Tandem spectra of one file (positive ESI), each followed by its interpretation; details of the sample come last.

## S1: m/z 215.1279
71.0495/461 "C4H7O+ loss of C7H12O3"
81.0701/727 "C6H9+ loss of C5H10O4"
95.0857/958 "C7H11+ loss of C4H8O4"
109.0649/453 "C7H9O+ loss of C4H10O3"
127.1119/764 "C8H15O+ loss of C3H4O3"
133.1012/587
137.0963/484 "C9H13O+ loss of C2H6O3"
151.0756/470 "C9H11O2+ loss of C2H8O2"
151.1120/804 "C10H15O+ loss of CH2O2 + H2O"
155.1068/829 "C9H15O2+ loss of C2H4O2"
179.0706/640
179.1069/999 "C11H15O2+ loss of 2 H2O"
197.1174/841 "C11H17O3+ loss of H2O"
215.1260/486 "C11H19O4+ (precursor)"
What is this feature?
The ion is C11H19O4+. (p = 1.00). Eluted at 119 s.

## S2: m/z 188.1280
55.0548/86 "C4H7+ loss of C5H11NO3"
71.0859/165 "C5H11+ loss of C4H7NO3"
74.0240/999 "C2H4NO2+ loss of C7H14O"
81.0701/122 "C6H9+ loss of C3H9NO3"
97.1013/163 "C7H13+ loss of C2H5NO3"
99.0805/351 "C6H11O+ loss of C3H7NO2"
115.1119/397 "C7H15O+ loss of C2H3NO2"
123.0805/135
127.0391/170
128.1070/102 "C7H14NO+ loss of C2H4O2"
142.1228/293 "C8H16NO+ loss of CH2O2"
153.0912/102 "C9H13O2+ loss of H2O + NH3"
155.0340/312
156.0372/114
Identity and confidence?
C9H18NO3+; most likely C9H17NO3 as [M+H]+. No structure assigned. Likely class: Carboxylic acids and derivatives. (p = 0.99). Eluted at 97 s.
Structure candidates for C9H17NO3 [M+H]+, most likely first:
  2-amino-4-oxononanoic acid, CCCCCC(=O)CC(N)C(=O)O (40%)
  not listed (60%)

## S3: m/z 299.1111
99.0441/190 "C5H7O2+"
123.0418/170
185.0808/249 "C9H13O4+ loss of C5H6O3"
192.0782/189 "C11H12O3+•"
194.0576/655 "C10H10O4+•"
197.0808/257 "C10H13O4+ loss of C4H6O3"
209.0809/288 "C11H13O4+ loss of C3H6O3"
235.0971/169 "C13H15O4+ loss of CH2O2 + H2O"
251.0916/268 "C13H15O5+ loss of CH4O2"
259.0649/192
263.0915/284 "C14H15O5+ loss of 2 H2O"
268.0702/200
281.1366/422
299.1102/999 "C14H19O7+ (precursor)"
Which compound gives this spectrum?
The ion is C14H19O7+. (p = 0.98). Eluted at 105 s.

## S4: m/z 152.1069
56.9653/38
81.0701/35 "C6H9+ loss of C3H5NO"
93.0700/53 "C7H9+ loss of C2H5NO"
95.0492/214 "C6H7O+ loss of C3H7N"
95.0857/37 "C7H11+ loss of C2H3NO"
105.0700/42 "C8H9+ loss of CH5NO"
107.0856/52 "C8H11+ loss of CH3NO"
109.0526/57 "C6H7NO+•"
109.0648/85 "C7H9O+ loss of C2H5N"
123.0805/206
124.0838/41
125.0600/34
129.0385/54
152.1072/999 "C9H14NO+ (precursor)"
What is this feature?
C9H14NO+; most likely C9H13NO as [M+H]+. No structure assigned. (p = 0.95). Eluted at 95 s.

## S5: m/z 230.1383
85.0650/133 "C5H9O+ loss of C6H11NO3"
93.0700/115 "C7H9+ loss of C4H11NO4"
95.0493/999 "C6H7O+ loss of C5H13NO3"
95.0857/223 "C7H11+ loss of C4H9NO4"
96.0526/115
99.0442/389 "C5H7O2+ loss of C6H13NO2"
109.0649/167 "C7H9O+ loss of C4H11NO3"
129.0548/117 "C6H9O3+ loss of C5H11NO"
135.0805/441
153.0911/436 "C9H13O2+ loss of C2H7NO2"
169.1226/108 "C10H17O2+ loss of CH3NO2"
177.0912/113 "C11H13O2+ loss of 2 H2O + NH3"
195.1017/328 "C11H15O3+ loss of H2O + NH3"
213.1123/122 "C11H17O4+ loss of NH3"
Annotation?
The ion is C11H20NO4+. (p = 1.00). Eluted at 101 s.

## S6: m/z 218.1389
95.0856/32
99.0441/323 "C5H7O2+ loss of C5H13NO2"
119.0856/37
123.0804/80
125.0598/44 "C7H9O2+ loss of C3H11NO2"
127.0754/81 "C7H11O2+ loss of C3H9NO2"
137.0961/77 "C9H13O+ loss of CH7NO3"
141.0910/52 "C8H13O2+ loss of C2H7NO2"
155.1067/149 "C9H15O2+ loss of CH5NO2"
165.0911/273 "C10H13O2+ loss of 2 H2O + NH3"
183.1017/999 "C10H15O3+ loss of H2O + NH3"
184.1049/44
Best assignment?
C10H20NO4+; most likely C10H16O4 as [M+NH4]+. No structure assigned. (p = 0.99). Eluted at 97 s.
Structure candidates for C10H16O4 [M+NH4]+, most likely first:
  6,9-dioxo-decanoic acid, CC(=O)CCC(=O)CCCCC(=O)O (18%)
  not listed (82%)

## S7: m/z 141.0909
55.0184/129 "C3H3O+ loss of C5H10O"
56.9653/138
57.0340/158 "C3H5O+ loss of C5H8O"
67.0547/171 "C5H7+ loss of C3H6O2"
81.0701/363 "C6H9+ loss of C2H4O2"
85.0286/158 "C4H5O2+ loss of C4H8"
95.0492/732 "C6H7O+ loss of C2H6O"
95.0856/614 "C7H11+ loss of CH2O2"
97.0649/999 "C6H9O+ loss of C2H4O"
113.0961/396 "C7H13O+ loss of CO"
113.9638/247
123.0805/255
126.0312/138
141.0910/154 "C8H13O2+ (precursor)"
What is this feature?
The ion is C8H13O2+. (p = 0.99). Eluted at 97 s.

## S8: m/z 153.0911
56.9653/47
79.0545/43 "C6H7+ loss of C3H6O2"
81.0701/62 "C6H9+ loss of C3H4O2"
93.0700/134 "C7H9+ loss of C2H4O2"
95.0492/999 "C6H7O+ loss of C3H6O"
96.0525/40
107.0856/111 "C8H11+ loss of CH2O2"
109.0525/31
109.0647/51 "C7H9O+ loss of C2H4O"
111.0442/86 "C6H7O2+ loss of C3H6"
111.0805/78 "C7H11O+ loss of C2H2O"
125.0599/94 "C7H9O2+ loss of C2H4"
135.0804/76
153.0911/125 "C9H13O2+ (precursor)"
Best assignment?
The ion is C9H13O2+. (p = 1.00). Eluted at 100 s.

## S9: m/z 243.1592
81.0701/235 "C6H9+ loss of C7H14O4"
95.0492/880 "C6H7O+ loss of C7H16O3"
95.0856/288 "C7H11+ loss of C6H12O4"
99.0441/489 "C5H7O2+ loss of C8H16O2"
101.0598/261 "C5H9O2+ loss of C8H14O2"
107.0856/301 "C8H11+ loss of C5H12O4"
109.0649/343 "C7H9O+ loss of C6H14O3"
123.0805/999
125.0962/368
149.0963/799
151.0755/287
153.0912/438 "C9H13O2+ loss of C4H10O2"
167.1068/265 "C10H15O2+ loss of C3H8O2"
207.1382/840 "C13H19O2+ loss of 2 H2O"
Annotation?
C13H23O4+; most likely C13H22O4 as [M+H]+. No structure assigned. (p = 0.94). Eluted at 119 s.

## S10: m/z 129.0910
55.0184/50 "C3H3O+ loss of C4H10O"
55.0548/638 "C4H7+ loss of C3H6O2"
69.0703/425 "C5H9+ loss of C2H4O2"
83.0858/999 "C6H11+ loss of CH2O2"
84.0890/33
87.0806/35
111.0806/89 "C7H11O+ loss of H2O"
129.0909/40 "C7H13O2+ (precursor)"
What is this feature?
C7H13O2+; most likely C7H12O2 as [M+H]+. No structure assigned. Likely class: Lactones. (p = 0.94). Eluted at 107 s.
Structure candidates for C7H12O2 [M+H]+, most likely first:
  CCC1CCCC(=O)O1 (4%)
  4-butan-2-yloxetan-2-one, CCC(C)C1CC(=O)O1 (4%)
  CC1CCC(=O)OC1C (4%)
  not listed (88%)

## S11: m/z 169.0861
79.0545/121 "C6H7+ loss of C3H6O3"
81.0701/140 "C6H9+ loss of C3H4O3"
95.0856/535 "C7H11+ loss of C2H2O3"
99.0441/139 "C5H7O2+ loss of C4H6O"
105.0700/130 "C8H9+ loss of CH2O2 + H2O"
109.0285/153 "C6H5O2+ loss of C3H8O"
109.0649/120 "C7H9O+ loss of C2H4O2"
111.0442/226 "C6H7O2+ loss of C3H6O"
123.0805/999
125.0599/160 "C7H9O2+ loss of C2H4O"
141.0547/446 "C7H9O3+ loss of C2H4"
141.0910/166 "C8H13O2+ loss of CO"
151.0755/247 "C9H11O2+ loss of H2O"
169.0862/187 "C9H13O3+ (precursor)"
Best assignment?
The ion is C9H13O3+. (p = 1.00). Eluted at 109 s.

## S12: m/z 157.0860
56.9653/625
69.0703/720 "C5H9+ loss of C3H4O3"
71.0495/716 "C4H7O+ loss of C4H6O2"
93.0700/649 "C7H9+ loss of CH2O2 + H2O"
95.0857/378 "C7H11+ loss of CH2O3"
97.0649/999 "C6H9O+ loss of C2H4O2"
99.0806/429 "C6H11O+ loss of C2H2O2"
106.9920/409
111.0805/908 "C7H11O+ loss of CH2O2"
121.1013/803
125.0026/880
139.0754/682 "C8H11O2+ loss of H2O"
139.1118/423
157.0864/345 "C8H13O3+ (precursor)"
What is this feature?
The ion is C8H13O3+. (p = 1.00). Eluted at 102 s.

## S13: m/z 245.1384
81.0701/724 "C6H9+ loss of C6H12O5"
99.0442/304 "C5H7O2+ loss of C7H14O3"
101.0598/559 "C5H9O2+ loss of C7H12O3"
111.0806/233 "C7H11O+ loss of C5H10O4"
129.0547/277 "C6H9O3+ loss of C6H12O2"
139.0755/246 "C8H11O2+ loss of C4H10O3"
149.0962/253
153.0913/239 "C9H13O2+ loss of C3H8O3"
163.1120/367 "C11H15O+ loss of CH6O4"
167.1069/984 "C10H15O2+ loss of C2H6O3"
179.1069/352 "C11H15O2+ loss of CH6O3"
191.1068/392 "C12H15O2+ loss of 3 H2O"
197.1174/366 "C11H17O3+ loss of CH4O2"
209.1175/999 "C12H17O3+ loss of 2 H2O"
Identity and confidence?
Level 4: C12H20O5 | [M+H]+. Eluted at 117 s.

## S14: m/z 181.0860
93.0701/219 "C7H9+ loss of C3H4O3"
95.0493/338 "C6H7O+ loss of C4H6O2"
99.0442/361 "C5H7O2+ loss of C5H6O"
107.0857/150 "C8H11+ loss of C2H2O3"
111.0806/114 "C7H11O+ loss of C3H2O2"
117.0700/95 "C9H9+ loss of CH2O2 + H2O"
121.0650/159 "C8H9O+ loss of C2H4O2"
121.1013/95
123.0806/162
135.0806/559
137.0361/92
153.0912/128 "C9H13O2+ loss of CO"
163.0756/999 "C10H11O2+ loss of H2O"
181.0861/604 "C10H13O3+ (precursor)"
Which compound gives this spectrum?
The ion is C10H13O3+. (p = 1.00). Eluted at 111 s.

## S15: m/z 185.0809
84.9599/60
110.0363/58
125.0598/416 "C7H9O2+ loss of C2H4O2"
139.0391/39 "C7H7O3+ loss of C2H6O"
153.0548/999 "C8H9O3+ loss of CH4O"
154.0627/285 "C8H10O3+•"
170.0575/78
185.0811/353 "C9H13O4+ (precursor)"
Identity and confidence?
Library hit: 3,4,5-Trimethoxyphenol; C9H12O4; [M+H]+; O(C)c1c(OC)cc(O)cc1OC. Eluted at 108 s.

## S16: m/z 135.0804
55.0184/141 "C3H3O+ loss of C6H8"
56.9654/129
73.0652/122
79.0180/70 "C5H3O+ loss of C4H8"
79.0546/458 "C6H7+ loss of C3H4O"
91.0544/310 "C7H7+ loss of C2H4O"
93.0700/224 "C7H9+ loss of C2H2O"
105.0701/176 "C8H9+ loss of CH2O"
107.0493/95 "C7H7O+ loss of C2H4"
107.0857/616 "C8H11+ loss of CO"
109.0650/109 "C7H9O+ loss of C2H2"
115.0542/87
117.0700/232 "C9H9+ loss of H2O"
135.0806/999
Identity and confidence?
The ion is C9H11O+. (p = 1.00). Eluted at 109 s.

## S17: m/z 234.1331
69.0704/113 "C5H9+ loss of C5H11NO5"
97.0649/133 "C6H9O+ loss of C4H11NO4"
107.0856/111 "C8H11+ loss of C2H9NO5"
111.0806/565 "C7H11O+ loss of C3H9NO4"
139.0755/999 "C8H11O2+ loss of C2H9NO3"
143.0704/271 "C7H11O3+ loss of C3H9NO2"
153.0912/305 "C9H13O2+ loss of CH7NO3"
157.0863/392 "C8H13O3+ loss of C2H7NO2"
171.1016/136 "C9H15O3+ loss of CH5NO2"
172.1331/141 "C9H18NO2+ loss of CH2O3"
181.1227/147
199.0965/241 "C10H15O4+ loss of H2O + NH3"
199.1329/114
217.1071/207 "C10H17O5+ loss of NH3"
Identity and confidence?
The ion is C10H20NO5+. (p = 1.00). Eluted at 106 s.

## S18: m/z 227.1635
69.0338/234 "C4H5O+ loss of C9H18O2"
71.0495/289 "C4H7O+ loss of C9H16O2"
99.0442/397 "C5H7O2+ loss of C8H16O"
107.0856/237 "C8H11+ loss of C5H12O3"
109.0648/257 "C7H9O+ loss of C6H14O2"
109.1013/710 "C8H13+ loss of C5H10O3"
121.1012/212
123.0805/465
125.0598/254 "C7H9O2+ loss of C6H14O"
125.0961/999
149.0961/238
151.1119/480 "C10H15O+ loss of C3H8O2"
167.1068/213 "C10H15O2+ loss of C3H8O"
209.1536/360 "C13H21O2+ loss of H2O"
Identity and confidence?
C13H23O3+; most likely C13H22O3 as [M+H]+. No structure assigned. (p = 0.99). Eluted at 93 s.

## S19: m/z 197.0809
73.0288/291 "C3H5O2+ loss of C7H8O2"
125.0599/301 "C7H9O2+ loss of C3H4O2"
151.0392/999 "C8H7O3+ loss of C2H6O"
151.0747/45 "C9H11O2+ loss of CH2O2"
179.0705/353 "C10H11O3+ loss of H2O"
182.0575/35
197.0810/132 "C10H13O4+ (precursor)"
Which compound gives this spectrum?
The ion is C10H13O4+. Likely class: Organooxygen compounds. (p = 1.00). Eluted at 110 s.

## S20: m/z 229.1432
71.0495/64 "C4H7O+ loss of C8H14O3"
93.0700/50 "C7H9+ loss of C5H12O4"
95.0492/999 "C6H7O+ loss of C6H14O3"
95.0855/42 "C7H11+ loss of C5H10O4"
99.0441/523 "C5H7O2+ loss of C7H14O2"
109.0649/146 "C7H9O+ loss of C5H12O3"
111.0554/50
133.1012/52
135.0805/148
151.1119/66 "C10H15O+ loss of C2H6O3"
153.0911/306 "C9H13O2+ loss of C3H8O2"
169.1224/150 "C10H17O2+ loss of C2H4O2"
193.1217/43 "C12H17O2+ loss of 2 H2O"
211.1321/37
Best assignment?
C12H21O4+; most likely C12H20O4 as [M+H]+. No structure assigned. (p = 0.96). Eluted at 104 s.

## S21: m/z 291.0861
93.0450/34
123.0441/501 "C7H7O2+ loss of C8H8O4"
139.0391/999 "C7H7O3+ loss of C8H8O3"
147.0442/171 "C9H7O2+ loss of C6H8O4"
161.0598/47 "C10H9O2+ loss of C5H6O4"
165.0549/166 "C9H9O3+ loss of C6H6O3"
179.0705/33 "C10H11O3+ loss of C5H4O3"
207.0654/95 "C11H11O4+ loss of C4H4O2"
291.0883/54 "C15H15O6+ (precursor)"
What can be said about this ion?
epicatechin, C15H14O6, [M+H]+, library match (level 2). SMILES Oc1cc(O)c2c(c1)OC(c1ccc(O)c(O)c1)C(O)C2 Ambiguous: 3`,4,4`,5,7-Pentahydroxyflavan (Oc1cc(O)c2c(c1)OC(c1ccc(O)c(O)c1)CC2O) fits too. Eluted at 100 s.

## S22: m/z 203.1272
55.0548/327 "C4H7+ loss of C6H12O4"
57.0341/163 "C3H5O+ loss of C7H14O3"
67.0546/101 "C5H7+ loss of C5H12O4"
69.0703/211 "C5H9+ loss of C5H10O4"
81.0701/73 "C6H9+ loss of C4H10O4"
83.0857/999 "C6H11+ loss of C4H8O4"
88.0394/115
93.0700/316 "C7H9+ loss of C3H10O4"
99.0442/90 "C5H7O2+ loss of C5H12O2"
111.0805/425 "C7H11O+ loss of C3H8O3"
129.0910/105 "C7H13O2+ loss of C3H6O2"
139.0755/370 "C8H11O2+ loss of C2H8O2"
167.0706/132
203.1280/512 "C10H19O4+ (precursor)"
Identity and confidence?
The ion is C10H19O4+. (p = 1.00). Eluted at 106 s.

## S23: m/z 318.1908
93.0701/128 "C7H9+"
95.0492/166 "C6H7O+"
99.0442/359 "C5H7O2+"
109.0650/101 "C7H9O+"
153.0913/135 "C9H13O2+ loss of C6H15NO4"
165.0914/95 "C10H13O2+ loss of C5H15NO4"
167.1070/83 "C10H15O2+ loss of C5H13NO4"
181.0863/82
183.1020/240 "C10H15O3+ loss of C5H13NO3"
205.1225/123 "C13H17O2+ loss of C2H11NO4"
207.1022/95 "C12H15O3+ loss of C3H13NO3"
247.1330/241 "C15H19O3+ loss of H9NO3"
265.1435/999 "C15H21O4+ loss of 2 H2O + NH3"
283.1539/234 "C15H23O5+ loss of H2O + NH3"
What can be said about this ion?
C15H28NO6+; most likely C15H24O6 as [M+NH4]+. No structure assigned. (p = 0.97). Eluted at 113 s.

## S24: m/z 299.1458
89.0598/22 "C4H9O2+"
95.0492/26 "C6H7O+"
99.0440/32 "C5H7O2+"
109.0649/24 "C7H9O+ loss of C6H15NaO5"
185.0811/37 "C9H13O4+ loss of C4H11NaO2"
194.0575/40
197.0808/24 "C10H13O4+ loss of C3H11NaO2"
223.0964/19
251.1250/106 "C12H20NaO4+ loss of CH4O2"
259.0676/32
263.0923/28
268.0704/44
281.1356/193 "C13H22NaO5+ loss of H2O"
299.1457/999 "C13H24NaO6+ (precursor)"
Identity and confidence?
C13H24NaO6+; most likely C13H24O6 as [M+Na]+. No structure assigned. (p = 0.96). Eluted at 99 s.

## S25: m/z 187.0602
81.0701/245 "C6H9+ loss of C2H2O5"
99.0805/133 "C6H11O+ loss of C2O4"
109.0285/83 "C6H5O2+ loss of C2H6O3"
109.0649/136 "C7H9O+ loss of CH2O4"
111.0444/69 "C6H7O2+ loss of C2H4O3"
123.0805/115
126.0631/74
127.0390/553 "C6H7O3+ loss of C2H4O2"
127.0753/168
141.0547/200 "C7H9O3+ loss of CH2O2"
151.0755/143
154.0581/218
155.0340/999 "C7H7O4+ loss of CH4O"
169.0862/95
Best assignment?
C8H11O5+; most likely C8H10O5 as [M+H]+. No structure assigned. (p = 0.78). Eluted at 101 s.

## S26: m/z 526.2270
140.0683/170
211.0756/999 "C14H11O2+"
225.0914/121 "C15H13O2+"
251.1055/117 "C17H15O2+"
253.0860/246 "C16H13O3+"
257.0964/58 "C19H13O+"
267.1219/151 "C14H19O5+"
269.1158/77
275.1068/181 "C19H15O2+"
281.1359/80
283.1514/74
293.1171/181
311.1274/450
347.1495/83 "C19H23O6+ loss of C6H13NO5"
Annotation?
C25H36NO11+; most likely C25H32O11 as [M+NH4]+. No structure assigned. Likely class: Diarylheptanoids. (p = 0.98). Eluted at 116 s.

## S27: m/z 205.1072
79.0545/78 "C6H7+ loss of C3H10O5"
81.0701/154 "C6H9+ loss of C3H8O5"
95.0856/222 "C7H11+ loss of C2H6O5"
105.0700/90 "C8H9+ loss of CH8O5"
123.0805/999
124.0839/39
141.0910/155 "C8H13O2+ loss of CH2O2 + H2O"
151.0755/576 "C9H11O2+ loss of 3 H2O"
169.0861/326 "C9H13O3+ loss of 2 H2O"
187.0968/240 "C9H15O4+ loss of H2O"
Annotation?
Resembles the [M+H]+ spectrum of Hydroxysebacic acid (O=C(O)CCCCCCC(O)CC(=O)O, m/z 219.1227); the precursor differs by -CH2. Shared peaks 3, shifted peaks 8. So [M+H]+ of C9H16O5. The formula is firmer than the structure. Eluted at 92 s.

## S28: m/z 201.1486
71.0495/638 "C4H7O+ loss of C7H14O2"
73.0651/450 "C4H9O+ loss of C7H12O2"
81.0702/248 "C6H9+ loss of C5H12O3"
85.0650/147 "C5H9O+ loss of C6H12O2"
93.0700/325 "C7H9+ loss of C4H12O3"
95.0857/649 "C7H11+ loss of C4H10O3"
97.0649/999 "C6H9O+ loss of C5H12O2"
99.0442/340 "C5H7O2+ loss of C6H14O"
99.0806/842 "C6H11O+ loss of C5H10O2"
137.1326/187 "C10H17+ loss of CH2O2 + H2O"
165.0915/146
165.1277/171 "C11H17O+ loss of 2 H2O"
183.1025/213
183.1382/552 "C11H19O2+ loss of H2O"
Identity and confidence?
C11H21O3+; most likely C11H20O3 as [M+H]+. No structure assigned. (p = 0.87). Eluted at 110 s.

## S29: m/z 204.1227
55.0548/30
79.0545/52 "C6H7+ loss of C3H11NO4"
81.0702/133 "C6H9+ loss of C3H9NO4"
83.0858/85 "C6H11+ loss of C3H7NO4"
95.0857/184 "C7H11+ loss of C2H7NO4"
105.0701/83 "C8H9+ loss of CH9NO4"
111.0806/34
123.0806/999
133.0651/32
141.0911/250 "C8H13O2+ loss of CH5NO2"
151.0756/832 "C9H11O2+ loss of 2 H2O + NH3"
169.0862/652 "C9H13O3+ loss of H2O + NH3"
187.0968/736 "C9H15O4+ loss of NH3"
What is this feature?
The ion is C9H18NO4+. (p = 1.00). Eluted at 111 s.

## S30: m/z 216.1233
69.0703/70 "C5H9+ loss of C5H9NO4"
81.0701/57 "C6H9+ loss of C4H9NO4"
93.0700/65 "C7H9+ loss of C3H9NO4"
95.0492/144 "C6H7O+ loss of C4H11NO3"
97.0648/83 "C6H9O+ loss of C4H9NO3"
99.0442/104 "C5H7O2+ loss of C5H11NO2"
111.0805/110 "C7H11O+ loss of C3H7NO3"
135.0805/115
139.0754/114 "C8H11O2+ loss of C2H7NO2"
143.0704/144 "C7H11O3+ loss of C3H7NO"
153.0912/93 "C9H13O2+ loss of CH5NO2"
163.0755/150 "C10H11O2+ loss of 2 H2O + NH3"
181.0860/999 "C10H13O3+ loss of H2O + NH3"
199.0965/379 "C10H15O4+ loss of NH3"
Annotation?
The ion is C10H18NO4+. (p = 1.00). Eluted at 105 s.

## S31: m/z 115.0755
55.0548/49 "C4H7+ loss of C2H4O2"
56.9653/136
69.0703/999 "C5H9+ loss of CH2O2"
71.0294/60
73.0651/148 "C4H9O+ loss of C2H2O"
91.0575/32
97.0650/65 "C6H9O+ loss of H2O"
115.0755/66 "C6H11O2+ (precursor)"
What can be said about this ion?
C6H11O2+; most likely C6H10O2 as [M+H]+. No structure assigned. Likely class: Lactones. (p = 0.95). Eluted at 98 s.
Structure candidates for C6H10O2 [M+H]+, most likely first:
  Caprolactone, O=C1CCCCCO1 (26%)
  5-Hexanolide, CC1CCCC(=O)O1 (5%)
  Gamma-Caprolactone, CCC1CCC(=O)O1 (4%)
  not listed (65%)

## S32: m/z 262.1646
95.0492/607 "C6H7O+ loss of C6H17NO4"
99.0441/519 "C5H7O2+ loss of C7H17NO3"
123.0804/680
125.0599/393 "C7H9O2+ loss of C5H15NO3"
127.0756/345 "C7H11O2+ loss of C5H13NO3"
141.0910/695 "C8H13O2+ loss of C4H11NO3"
151.0754/472 "C9H11O2+ loss of C3H13NO3"
167.1069/380 "C10H15O2+ loss of C2H9NO3"
181.0498/486
181.1226/406 "C11H17O2+ loss of CH7NO3"
191.1067/622 "C12H15O2+ loss of H9NO3"
209.1175/991 "C12H17O3+ loss of 2 H2O + NH3"
227.0926/341
227.1279/999 "C12H19O4+ loss of H2O + NH3"
Best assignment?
The ion is C12H24NO5+. (p = 1.00). Eluted at 99 s.

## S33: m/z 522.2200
85.0286/545 "C4H5O2+"
97.0286/191 "C5H5O2+"
99.0441/133 "C5H7O2+"
103.0391/711 "C4H7O3+"
109.0287/116 "C6H5O2+"
127.0390/999 "C6H7O3+"
145.0497/629 "C6H9O4+"
163.0604/364 "C6H11O5+"
181.0861/453 "C10H13O3+"
199.0966/301 "C10H15O4+"
223.0972/117 "C12H15O4+"
267.1203/131
289.1089/163
307.1190/126
Which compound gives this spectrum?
C22H36NO13+; most likely C22H32O13 as [M+NH4]+. No structure assigned. (p = 0.99). Eluted at 117 s.

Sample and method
Sample origin: Homo sapiens
Instrument: Q Exactive
Study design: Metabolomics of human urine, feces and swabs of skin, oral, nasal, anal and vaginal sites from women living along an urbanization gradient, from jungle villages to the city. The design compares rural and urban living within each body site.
Sample metadata: material: oral cavity; extract: ethanol-water (9:1); method: C18 positive ESI, Q Exactive; clinical group: healthy
Study: Amerindians UrbanizationGradient
Tags: feces, urine, skin, urban
Accession: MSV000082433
